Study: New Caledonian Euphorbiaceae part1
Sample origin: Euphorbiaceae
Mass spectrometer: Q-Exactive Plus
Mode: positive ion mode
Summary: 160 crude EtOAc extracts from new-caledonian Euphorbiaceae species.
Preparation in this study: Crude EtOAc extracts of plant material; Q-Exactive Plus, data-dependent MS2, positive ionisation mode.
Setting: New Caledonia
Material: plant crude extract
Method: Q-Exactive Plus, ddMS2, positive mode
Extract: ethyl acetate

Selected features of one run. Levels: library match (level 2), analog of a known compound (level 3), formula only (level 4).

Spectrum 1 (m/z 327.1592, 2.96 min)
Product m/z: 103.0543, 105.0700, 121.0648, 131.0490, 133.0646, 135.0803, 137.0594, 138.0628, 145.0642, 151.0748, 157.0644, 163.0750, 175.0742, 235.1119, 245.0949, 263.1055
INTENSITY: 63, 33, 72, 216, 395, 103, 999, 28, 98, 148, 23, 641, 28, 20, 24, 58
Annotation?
Neutral formula C20H26O6 ([M+H-2H2O]+); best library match Secoisolariciresinol, SMILES COc1cc(CC(CO)C(CO)Cc2ccc(O)c(OC)c2)ccc1O. Belongs to Dibenzylbutane lignans.
Peaks: 103.0543 C8H7+; 105.0700 C8H9+; 121.0648 C8H9O+; 131.0490 C9H7O+; 133.0646 C9H9O+; 135.0803 C9H11O+; 137.0594 C8H9O2+ (*Cc1ccc(O)c(OC)c1); 145.0642 C10H9O+; 151.0748 C9H11O2+; 157.0644 C11H9O+; 163.0750 C10H11O2+; 235.1119 C17H15O+ loss of C3H8O3

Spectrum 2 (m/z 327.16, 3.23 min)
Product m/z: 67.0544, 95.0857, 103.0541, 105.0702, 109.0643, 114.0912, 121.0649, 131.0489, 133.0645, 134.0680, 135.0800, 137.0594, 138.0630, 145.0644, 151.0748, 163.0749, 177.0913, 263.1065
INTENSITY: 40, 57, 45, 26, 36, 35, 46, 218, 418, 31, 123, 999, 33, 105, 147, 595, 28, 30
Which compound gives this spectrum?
[M+H-2H2O]+, C20H26O6, c1(O)ccc(CC(CO)C(CO)Cc2ccc(O)c(OC)c2)cc1OC, Secoisolariciresinol [level 2]. Class: Lignans, neolignans and related compounds / Dibenzylbutane lignans.
Peaks: 103.0541 C8H7+; 105.0702 C8H9+; 109.0643 C7H9O+; 121.0649 C8H9O+; 131.0489 C9H7O+; 133.0645 C9H9O+; 135.0800 C9H11O+; 137.0594 C8H9O2+ (*Cc1ccc(O)c(OC)c1); 145.0644 C10H9O+; 151.0748 C9H11O2+; 163.0749 C10H11O2+; 177.0913 C11H13O2+; 263.1065 C18H15O2+ loss of C2H8O2

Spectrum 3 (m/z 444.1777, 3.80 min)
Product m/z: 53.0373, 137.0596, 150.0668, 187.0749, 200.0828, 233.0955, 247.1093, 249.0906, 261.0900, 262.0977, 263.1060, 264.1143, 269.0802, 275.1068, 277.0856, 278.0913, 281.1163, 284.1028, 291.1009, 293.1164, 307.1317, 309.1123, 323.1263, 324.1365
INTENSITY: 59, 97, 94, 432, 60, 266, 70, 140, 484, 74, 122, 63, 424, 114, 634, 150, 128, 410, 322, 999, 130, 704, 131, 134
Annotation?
Unassigned.

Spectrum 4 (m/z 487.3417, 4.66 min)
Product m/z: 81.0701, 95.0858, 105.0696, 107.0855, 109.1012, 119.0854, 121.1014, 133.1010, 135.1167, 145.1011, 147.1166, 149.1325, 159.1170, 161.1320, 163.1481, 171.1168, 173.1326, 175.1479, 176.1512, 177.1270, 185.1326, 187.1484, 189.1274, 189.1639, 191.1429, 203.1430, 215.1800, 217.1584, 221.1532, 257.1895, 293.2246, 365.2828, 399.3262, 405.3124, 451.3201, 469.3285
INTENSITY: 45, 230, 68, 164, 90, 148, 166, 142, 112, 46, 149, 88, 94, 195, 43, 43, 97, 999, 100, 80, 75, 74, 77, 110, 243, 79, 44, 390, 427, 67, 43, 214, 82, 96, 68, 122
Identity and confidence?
No annotation.

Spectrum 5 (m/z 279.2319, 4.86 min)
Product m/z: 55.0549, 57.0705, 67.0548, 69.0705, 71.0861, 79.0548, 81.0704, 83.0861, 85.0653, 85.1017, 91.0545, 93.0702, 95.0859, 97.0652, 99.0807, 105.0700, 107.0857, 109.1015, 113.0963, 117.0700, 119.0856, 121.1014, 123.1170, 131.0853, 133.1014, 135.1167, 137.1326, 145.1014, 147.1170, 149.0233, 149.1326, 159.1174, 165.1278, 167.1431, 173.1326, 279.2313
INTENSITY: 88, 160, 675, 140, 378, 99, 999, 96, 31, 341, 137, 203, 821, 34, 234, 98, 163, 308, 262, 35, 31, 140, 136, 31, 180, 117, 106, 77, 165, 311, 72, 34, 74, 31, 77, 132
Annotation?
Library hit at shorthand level: FA 18:2;O | C18H32O3 | [M+H-H2O]+.
Peaks: 55.0549 C4H7+; 57.0705 C4H9+; 67.0548 C5H7+; 69.0705 C5H9+; 71.0861 C5H11+; 79.0548 C6H7+; 81.0704 C6H9+; 83.0861 C6H11+; 85.0653 C5H9O+; 85.1017 C6H13+; 91.0545 C7H7+; 93.0702 C7H9+; 95.0859 C7H11+; 97.0652 C6H9O+; 99.0807 C6H11O+; 105.0700 C8H9+; 107.0857 C8H11+; 109.1015 C8H13+; 113.0963 C7H13O+; 119.0856 C9H11+; 123.1170 C9H15+; 131.0853 C10H11+; 133.1014 C10H13+; 135.1167 C10H15+; 137.1326 C10H17+; 145.1014 C11H13+; 147.1170 C11H15+; 149.1326 C11H17+; 165.1278 C11H17O+; 279.2313 C18H31O2+ precursor
